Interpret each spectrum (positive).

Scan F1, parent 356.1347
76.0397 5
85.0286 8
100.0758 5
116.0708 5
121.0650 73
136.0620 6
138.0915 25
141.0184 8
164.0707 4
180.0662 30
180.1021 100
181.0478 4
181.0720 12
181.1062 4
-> Likely formula C16H21NO8 ([M+H]+, ion C16H22NO8+). Class: Organooxygen compounds. It comes off at 0.7 min.
Peak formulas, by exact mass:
180.1021 C10H14NO2+
180.0662 C9H10NO3+
164.0707 C9H10NO2+
141.0184 C6H5O4+
138.0915 C8H12NO+
121.0650 C8H9O+
116.0708 C5H10NO2+
100.0758 C5H10NO+
85.0286 C4H5O2+
76.0397 C2H6NO2+
Chance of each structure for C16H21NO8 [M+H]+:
CC(=O)NCCc1ccc(OC2OC(C(=O)O)C(O)C(O)C2O)cc1 (in silico), p=21%
other, p=79%

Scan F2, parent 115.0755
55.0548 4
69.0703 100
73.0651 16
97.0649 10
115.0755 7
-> Composition C6H11O2+; not identified further. Class: Lactones. It comes off at 0.7 min.
Peak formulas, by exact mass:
115.0755 C6H11O2+ precursor
97.0649 C6H9O+ (loss of H2O)
73.0651 C4H9O+ (loss of C2H2O)
69.0703 C5H9+ (loss of CH2O2)
55.0548 C4H7+ (loss of C2H4O2)

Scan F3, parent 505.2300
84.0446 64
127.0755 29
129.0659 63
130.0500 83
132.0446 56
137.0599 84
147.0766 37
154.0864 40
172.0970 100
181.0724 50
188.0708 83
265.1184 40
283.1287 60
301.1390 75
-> Likely formula C24H32N4O8 ([M+H]+, ion C24H33N4O8+). It comes off at 1.0 min.
Peak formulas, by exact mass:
301.1390 C13H21N2O6+
283.1287 C13H19N2O5+
265.1184 C13H17N2O4+
188.0708 C11H10NO2+
181.0724 C7H9N4O2+
172.0970 C8H14NO3+
154.0864 C8H12NO2+
147.0766 C5H11N2O3+
137.0599 C8H9O2+
132.0446 C8H6NO+
130.0500 C5H8NO3+
129.0659 C5H9N2O2+
127.0755 C7H11O2+
84.0446 C4H6NO+

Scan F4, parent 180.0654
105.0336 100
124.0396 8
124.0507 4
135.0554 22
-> Composition C9H10NO3+; not identified further. It comes off at 1.0 min.
Peak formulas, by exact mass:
124.0396 C6H6NO2+ (loss of C3H4O)
105.0336 C7H5O+ (loss of C2H5NO2)

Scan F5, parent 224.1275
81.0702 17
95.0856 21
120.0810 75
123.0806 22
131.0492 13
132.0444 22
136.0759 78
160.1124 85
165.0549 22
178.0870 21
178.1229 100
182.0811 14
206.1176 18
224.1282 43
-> Composition C12H18NO3+; not identified further. It comes off at 0.8 min.
Peak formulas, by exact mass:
224.1282 C12H18NO3+ precursor
206.1176 C12H16NO2+ (loss of H2O)
182.0811 C9H12NO3+ (loss of C3H6)
178.1229 C11H16NO+ (loss of CH2O2)
178.0870 C10H12NO2+ (loss of C2H6O)
165.0549 C9H9O3+ (loss of C3H9N)
160.1124 C11H14N+ (loss of CH2O2 + H2O)
136.0759 C8H10NO+ (loss of C4H8O2)
131.0492 C9H7O+ (loss of C3H11NO2)
123.0806 C8H11O+
120.0810 C8H10N+
95.0856 C7H11+
81.0702 C6H9+

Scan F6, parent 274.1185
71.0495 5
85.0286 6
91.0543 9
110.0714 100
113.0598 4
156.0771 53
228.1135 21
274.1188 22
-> [M+H]+ of C14H15N3O3; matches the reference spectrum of O=C(Cc1ccccc1)NC(Cc1cnc[nH]1)C(=O)O. It comes off at 0.7 min.
Peak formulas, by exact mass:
274.1188 C14H16N3O3+ precursor
228.1135 C13H14N3O+ (loss of CH2O2)
156.0771 C6H10N3O2+ (piece *NC(Cc1cnc[nH]1)C(=O)O)
110.0714 C5H8N3+ histidine immonium
91.0543 C7H7+ benzyl/tropylium

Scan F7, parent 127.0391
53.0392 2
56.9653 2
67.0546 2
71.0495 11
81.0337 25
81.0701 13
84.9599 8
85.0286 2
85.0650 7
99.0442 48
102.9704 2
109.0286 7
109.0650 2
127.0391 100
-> Composition C6H7O3+; not identified further. It comes off at 1.0 min.
Peak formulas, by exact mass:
127.0391 C6H7O3+ precursor
109.0286 C6H5O2+ (loss of H2O)
99.0442 C5H7O2+ (loss of CO)
85.0286 C4H5O2+ (loss of C2H2O)
81.0337 C5H5O+ (loss of CH2O2)
71.0495 C4H7O+ (loss of C2O2)
53.0392 C4H5+ (loss of C2H2O3)

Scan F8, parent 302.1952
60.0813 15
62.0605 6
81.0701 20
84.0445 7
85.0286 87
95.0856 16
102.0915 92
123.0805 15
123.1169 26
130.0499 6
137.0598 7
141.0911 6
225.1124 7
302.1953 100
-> acylcarnitine; CAR 8:1;O; C15H27NO5; [M+H]+. The places of the oxygens and of any double bond are not determined. It comes off at 1.0 min.
Peak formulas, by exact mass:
302.1953 C15H28NO5+ precursor
225.1124 C12H17O4+ (loss of C3H11NO)
141.0911 C8H13O2+
137.0598 C8H9O2+
130.0499 C5H8NO3+
123.1169 C9H15+
123.0805 C8H11O+
102.0915 C5H12NO+
95.0856 C7H11+
85.0286 C4H5O2+
84.0445 C4H6NO+
81.0701 C6H9+
62.0605 C2H8NO+
60.0813 C3H10N+

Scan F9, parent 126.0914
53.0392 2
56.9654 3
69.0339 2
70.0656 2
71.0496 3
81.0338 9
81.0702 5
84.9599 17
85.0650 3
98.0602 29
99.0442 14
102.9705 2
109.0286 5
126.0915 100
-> Composition C7H12NO+; not identified further. It comes off at 0.7 min.
Peak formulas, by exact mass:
126.0915 C7H12NO+ precursor
98.0602 C5H8NO+ (loss of C2H4)
85.0650 C5H9O+ (loss of C2H3N)
81.0702 C6H9+ (loss of CH3NO)
81.0338 C5H5O+ (loss of C2H7N)
71.0496 C4H7O+ (loss of C3H5N)
70.0656 C4H8N+ (loss of C3H4O)
69.0339 C4H5O+ (loss of C3H7N)
53.0392 C4H5+ (loss of C3H7NO)

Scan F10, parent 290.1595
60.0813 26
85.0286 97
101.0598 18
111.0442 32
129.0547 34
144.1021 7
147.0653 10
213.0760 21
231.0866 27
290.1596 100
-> Lipid CAR 6:1;O2 (C13H23NO6, [M+H]+), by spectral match. It comes off at 0.6 min.
Peak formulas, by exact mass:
290.1596 C13H24NO6+ precursor
231.0866 C10H15O6+ (loss of C3H9N)
213.0760 C10H13O5+ (loss of C3H11NO)
144.1021 C7H14NO2+
129.0547 C6H9O3+
111.0442 C6H7O2+
101.0598 C5H9O2+
85.0286 C4H5O2+
60.0813 C3H10N+

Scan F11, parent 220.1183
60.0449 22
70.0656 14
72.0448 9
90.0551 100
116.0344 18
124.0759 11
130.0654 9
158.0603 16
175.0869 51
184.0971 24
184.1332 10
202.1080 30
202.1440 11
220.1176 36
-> Best structure, with high confidence: pantothenic acid, CC(C)(CO)C(O)C(=O)NCCC(=O)O (C9H17NO5, [M+H]+). It comes off at 0.7 min.
Peak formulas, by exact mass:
220.1176 C9H18NO5+ precursor
202.1080 C9H16NO4+ (loss of H2O)
184.0971 C9H14NO3+ (loss of 2 H2O)
130.0654 C9H8N+ (loss of H10O5)
124.0759 C7H10NO+ (loss of C2H8O4)
116.0344 C4H6NO3+ (piece *C(=O)NCCC(=O)O)
90.0551 C3H8NO2+
72.0448 C3H6NO+
70.0656 C4H8N+
60.0449 C2H6NO+
Chance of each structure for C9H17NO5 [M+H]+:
pantothenic acid, CC(C)(CO)C(O)C(=O)NCCC(=O)O, p=92%
other, p=8%

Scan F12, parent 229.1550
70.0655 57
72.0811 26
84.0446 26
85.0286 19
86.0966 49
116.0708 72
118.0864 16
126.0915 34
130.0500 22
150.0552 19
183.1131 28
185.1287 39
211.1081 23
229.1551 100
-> Likely formula C11H20N2O3 ([M+H]+, ion C11H21N2O3+). It comes off at 0.7 min.
Peak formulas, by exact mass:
229.1551 C11H21N2O3+ precursor
185.1287 C9H17N2O2+ (loss of C2H4O)
183.1131 C9H15N2O2+ (loss of C2H6O)
130.0500 C5H8NO3+ (loss of C6H13N)
126.0915 C7H12NO+
118.0864 C5H12NO2+
116.0708 C5H10NO2+
86.0966 C5H12N+
85.0286 C4H5O2+
84.0446 C4H6NO+
72.0811 C4H10N+
70.0655 C4H8N+

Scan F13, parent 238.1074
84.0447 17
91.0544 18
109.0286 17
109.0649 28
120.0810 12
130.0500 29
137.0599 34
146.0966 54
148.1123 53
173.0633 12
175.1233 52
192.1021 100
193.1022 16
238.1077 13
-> Likely formula C12H15NO4 ([M+H]+, ion C12H16NO4+). It comes off at 0.7 min.
Peak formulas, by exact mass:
238.1077 C12H16NO4+ precursor
192.1021 C11H14NO2+ (loss of CH2O2)
148.1123 C10H14N+ (loss of C2H2O4)
146.0966 C10H12N+ (loss of C2H4O4)
137.0599 C8H9O2+
130.0500 C5H8NO3+
120.0810 C8H10N+
109.0649 C7H9O+
109.0286 C6H5O2+
91.0544 C7H7+
84.0447 C4H6NO+

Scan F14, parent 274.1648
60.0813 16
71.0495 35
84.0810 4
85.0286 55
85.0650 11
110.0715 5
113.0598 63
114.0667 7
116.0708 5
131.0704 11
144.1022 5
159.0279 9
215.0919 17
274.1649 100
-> acylcarnitine; CAR 6:1;O; C13H23NO5; [M+H]+. It comes off at 0.6 min.
Peak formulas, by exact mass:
274.1649 C13H24NO5+ precursor
215.0919 C10H15O5+ (loss of C3H9N)
144.1022 C7H14NO2+
131.0704 C6H11O3+
116.0708 C5H10NO2+
113.0598 C6H9O2+
85.0650 C5H9O+
85.0286 C4H5O2+
84.0810 C5H10N+
71.0495 C4H7O+
60.0813 C3H10N+

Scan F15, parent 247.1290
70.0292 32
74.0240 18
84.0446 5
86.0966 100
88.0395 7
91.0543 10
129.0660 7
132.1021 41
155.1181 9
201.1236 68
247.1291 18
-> Likely formula C10H18N2O5 ([M+H]+, ion C10H19N2O5+). It comes off at 0.8 min.
Peak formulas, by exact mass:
247.1291 C10H19N2O5+ precursor
201.1236 C9H17N2O3+ (loss of CH2O2)
155.1181 C8H15N2O+ (loss of C2H4O4)
132.1021 C6H14NO2+
129.0660 C5H9N2O2+
91.0543 C7H7+
88.0395 C3H6NO2+
86.0966 C5H12N+
84.0446 C4H6NO+
74.0240 C2H4NO2+
70.0292 C3H4NO+
Chance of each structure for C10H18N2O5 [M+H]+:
beta-Aspartylleucine, CC(C)CC(NC(=O)CC(N)C(=O)O)C(=O)O, p=43%
Asp-Ile, CCC(C)C(NC(=O)C(N)CC(=O)O)C(=O)O, p=3%
other, p=54%

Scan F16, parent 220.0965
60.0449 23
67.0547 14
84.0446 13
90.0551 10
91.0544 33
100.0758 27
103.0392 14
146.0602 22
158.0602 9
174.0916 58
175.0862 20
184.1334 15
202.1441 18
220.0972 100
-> Composition C12H14NO3+; not identified further. It comes off at 1.0 min.
Peak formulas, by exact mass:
220.0972 C12H14NO3+ precursor
174.0916 C11H12NO+ (loss of CH2O2)
158.0602 C10H8NO+ (loss of C2H6O2)
146.0602 C9H8NO+ (loss of C3H6O2)
103.0392 C4H7O3+
100.0758 C5H10NO+
91.0544 C7H7+
90.0551 C3H8NO2+
84.0446 C4H6NO+
67.0547 C5H7+
60.0449 C2H6NO+

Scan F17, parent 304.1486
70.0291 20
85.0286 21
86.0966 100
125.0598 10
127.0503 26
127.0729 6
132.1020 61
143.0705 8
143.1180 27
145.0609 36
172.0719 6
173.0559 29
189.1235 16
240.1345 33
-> Likely formula C12H21N3O6 ([M+H]+, ion C12H22N3O6+). It comes off at 0.9 min.
Peak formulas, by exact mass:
240.1345 C11H18N3O3+ (loss of CH2O2 + H2O)
189.1235 C8H17N2O3+
173.0559 C6H9N2O4+
172.0719 C6H10N3O3+
145.0609 C5H9N2O3+
143.1180 C7H15N2O+
143.0705 C7H11O3+
132.1020 C6H14NO2+
127.0503 C5H7N2O2+
125.0598 C7H9O2+
86.0966 C5H12N+
85.0286 C4H5O2+
70.0291 C3H4NO+
Chance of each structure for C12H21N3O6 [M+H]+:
Asp-Gly-Leu, CC(C)CC(NC(=O)CNC(=O)C(N)CC(=O)O)C(=O)O, p=16%
Asp-Gly-Ile, CCC(C)C(NC(=O)CNC(=O)C(N)CC(=O)O)C(=O)O, p=9%
other, p=75%

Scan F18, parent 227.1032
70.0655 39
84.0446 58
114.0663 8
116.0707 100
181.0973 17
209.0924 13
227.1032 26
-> [M+H]+, C10H14N2O4, O=C(C1CCC(=O)N1)N1CCCC1C(=O)O, PyroGlu-Pro [level 2] No standard was run, so an isomer is possible. It comes off at 0.6 min.
Peak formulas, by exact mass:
227.1032 C10H15N2O4+ precursor
209.0924 C10H13N2O3+ (loss of H2O)
181.0973 C9H13N2O2+ (loss of CH2O2)
116.0707 C5H10NO2+
84.0446 C4H6NO+ (piece *C1CCC(=O)N1)
70.0655 C4H8N+ pyrrolinium (proline/pyrrolidine immonium)

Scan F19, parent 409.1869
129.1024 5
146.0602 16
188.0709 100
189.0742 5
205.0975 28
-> Composition C22H25N4O4+; not identified further. It comes off at 1.0 min.
Peak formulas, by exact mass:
205.0975 C11H13N2O2+
188.0709 C11H10NO2+
146.0602 C9H8NO+
129.1024 C6H13N2O+
Chance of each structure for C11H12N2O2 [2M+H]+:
Tryptophan, NC(Cc1c[nH]c2ccccc12)C(=O)O, p=30%
other, p=70%

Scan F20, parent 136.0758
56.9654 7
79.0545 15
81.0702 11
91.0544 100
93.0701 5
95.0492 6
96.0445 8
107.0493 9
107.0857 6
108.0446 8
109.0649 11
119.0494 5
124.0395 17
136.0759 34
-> Composition C8H10NO+; not identified further. It comes off at 0.9 min.
Peak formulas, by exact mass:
136.0759 C8H10NO+ precursor
119.0494 C8H7O+ (loss of NH3)
109.0649 C7H9O+ (loss of HCN)
108.0446 C6H6NO+ (loss of C2H4)
107.0493 C7H7O+ (loss of CH3N)
96.0445 C5H6NO+ (loss of C3H4)
95.0492 C6H7O+ (loss of C2H3N)
93.0701 C7H9+ (loss of HNCO)
91.0544 C7H7+ (loss of CH3NO)
81.0702 C6H9+ (loss of C2HNO)
79.0545 C6H7+ (loss of C2H3NO)

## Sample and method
Sample origin: Homo sapiens
Mass spectrometer: Q Exactive
This injection: clinical group: healthy; material: urine; extract: methanol; method: C18 positive ESI, Q Exactive
Data set: Amerindians UrbanizationGradient
